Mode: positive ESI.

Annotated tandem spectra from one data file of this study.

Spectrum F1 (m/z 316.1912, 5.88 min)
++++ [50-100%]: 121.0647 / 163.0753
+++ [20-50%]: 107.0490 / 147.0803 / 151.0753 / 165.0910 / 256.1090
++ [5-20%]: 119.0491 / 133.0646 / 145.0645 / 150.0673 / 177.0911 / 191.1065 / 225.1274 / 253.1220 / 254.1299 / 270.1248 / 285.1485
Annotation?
Composition C19H26NO3+; not identified further. Likely class: Stilbenes. (p = 1.00).
Peak assignments: 285.1485 = C18H21O3+ (CH5N lost) | 270.1248 = C17H18O3+• | 256.1090 = C16H16O3+• | 254.1299 = C17H18O2+• | 253.1220 = C17H17O2+ (C2H9NO lost) | 225.1274 = C16H17O+ (C3H9NO2 lost) | 191.1065 = C12H15O2+ (C7H11NO lost) | 177.0911 = C11H13O2+ (C8H13NO lost) | 165.0910 = C10H13O2+ (C9H13NO lost) | 163.0753 = C10H11O2+ (C9H15NO lost) | 151.0753 = C9H11O2+ (C10H15NO lost) | 147.0803 = C10H11O+ (C9H15NO2 lost) | 145.0645 = C10H9O+ (C9H17NO2 lost) | 133.0646 = C9H9O+ (C10H17NO2 lost) | 121.0647 = C8H9O+ (C11H17NO2 lost) | 119.0491 = C8H7O+ (C11H19NO2 lost) | 107.0490 = C7H7O+

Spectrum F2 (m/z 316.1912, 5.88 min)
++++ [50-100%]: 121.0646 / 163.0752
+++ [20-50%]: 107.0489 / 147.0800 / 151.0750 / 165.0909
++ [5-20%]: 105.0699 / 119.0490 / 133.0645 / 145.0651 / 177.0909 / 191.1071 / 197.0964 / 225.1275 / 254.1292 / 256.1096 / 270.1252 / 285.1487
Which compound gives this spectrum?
Composition C19H26NO3+; not identified further. Likely class: Stilbenes. (p = 1.00).
Peak assignments: 285.1487 = C18H21O3+ (CH5N lost) | 256.1096 = C16H16O3+• | 254.1292 = C17H18O2+• | 225.1275 = C16H17O+ (C3H9NO2 lost) | 197.0964 = C14H13O+ (C5H13NO2 lost) | 191.1071 = C12H15O2+ (C7H11NO lost) | 177.0909 = C11H13O2+ (C8H13NO lost) | 165.0909 = C10H13O2+ (C9H13NO lost) | 163.0752 = C10H11O2+ (C9H15NO lost) | 151.0750 = C9H11O2+ (C10H15NO lost) | 147.0800 = C10H11O+ (C9H15NO2 lost) | 145.0651 = C10H9O+ (C9H17NO2 lost) | 133.0645 = C9H9O+ (C10H17NO2 lost) | 121.0646 = C8H9O+ (C11H17NO2 lost) | 119.0490 = C8H7O+ (C11H19NO2 lost) | 107.0489 = C7H7O+ | 105.0699 = C8H9+

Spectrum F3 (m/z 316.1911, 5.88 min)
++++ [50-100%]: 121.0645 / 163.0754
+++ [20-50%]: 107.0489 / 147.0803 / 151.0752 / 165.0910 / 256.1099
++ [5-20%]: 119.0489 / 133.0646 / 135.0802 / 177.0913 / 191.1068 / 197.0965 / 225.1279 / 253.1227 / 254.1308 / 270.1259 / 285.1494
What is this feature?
Composition C19H26NO3+; not identified further. Likely class: Stilbenes. (p = 1.00).
Peak assignments: 253.1227 = C17H17O2+ (C2H9NO lost) | 197.0965 = C14H13O+ (C5H13NO2 lost) | 191.1068 = C12H15O2+ (C7H11NO lost) | 177.0913 = C11H13O2+ (C8H13NO lost) | 165.0910 = C10H13O2+ (C9H13NO lost) | 163.0754 = C10H11O2+ (C9H15NO lost) | 151.0752 = C9H11O2+ (C10H15NO lost) | 147.0803 = C10H11O+ (C9H15NO2 lost) | 135.0802 = C9H11O+ (C10H15NO2 lost) | 133.0646 = C9H9O+ (C10H17NO2 lost) | 121.0645 = C8H9O+ (C11H17NO2 lost) | 119.0489 = C8H7O+ (C11H19NO2 lost) | 107.0489 = C7H7O+

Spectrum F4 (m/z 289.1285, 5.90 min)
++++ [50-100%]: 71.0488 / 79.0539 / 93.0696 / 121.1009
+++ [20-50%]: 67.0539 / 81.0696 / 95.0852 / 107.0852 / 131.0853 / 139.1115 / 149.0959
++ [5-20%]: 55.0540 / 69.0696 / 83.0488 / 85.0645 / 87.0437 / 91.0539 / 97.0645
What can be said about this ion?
Ion C13H21O7+, likely [M+H]+ of C13H20O7; structure open. (p = 0.97).
Peak assignments: 149.0959 = C10H13O+ (C3H8O6 lost) | 139.1115 = C9H15O+ (C4H6O6 lost) | 131.0853 = C10H11+ (C3H10O7 lost) | 121.1009 = C9H13+ (C4H8O7 lost) | 107.0852 = C8H11+ (C5H10O7 lost) | 97.0645 = C6H9O+ (C7H12O6 lost) | 95.0852 = C7H11+ (C6H10O7 lost) | 93.0696 = C7H9+ (C6H12O7 lost) | 91.0539 = C7H7+ (C6H14O7 lost) | 87.0437 = C4H7O2+ | 85.0645 = C5H9O+ | 83.0488 = C5H7O+ | 81.0696 = C6H9+ | 79.0539 = C6H7+ | 71.0488 = C4H7O+ | 69.0696 = C5H9+ | 67.0539 = C5H7+ | 55.0540 = C4H7+

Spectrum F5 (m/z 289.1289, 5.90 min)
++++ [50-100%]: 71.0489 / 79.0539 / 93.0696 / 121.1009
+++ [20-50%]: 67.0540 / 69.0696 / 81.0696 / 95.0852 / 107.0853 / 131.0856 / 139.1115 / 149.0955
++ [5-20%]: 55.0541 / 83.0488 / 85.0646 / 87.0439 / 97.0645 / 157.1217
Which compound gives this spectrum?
Ion C13H21O7+, likely [M+H]+ of C13H20O7; structure open. (p = 0.97).
Peak assignments: 157.1217 = C9H17O2+ (C4H4O5 lost) | 149.0955 = C10H13O+ (C3H8O6 lost) | 139.1115 = C9H15O+ (C4H6O6 lost) | 131.0856 = C10H11+ (C3H10O7 lost) | 121.1009 = C9H13+ (C4H8O7 lost) | 107.0853 = C8H11+ (C5H10O7 lost) | 97.0645 = C6H9O+ (C7H12O6 lost) | 95.0852 = C7H11+ (C6H10O7 lost) | 93.0696 = C7H9+ (C6H12O7 lost) | 87.0439 = C4H7O2+ | 85.0646 = C5H9O+ | 83.0488 = C5H7O+ | 81.0696 = C6H9+ | 79.0539 = C6H7+ | 71.0489 = C4H7O+ | 69.0696 = C5H9+ | 67.0540 = C5H7+ | 55.0541 = C4H7+
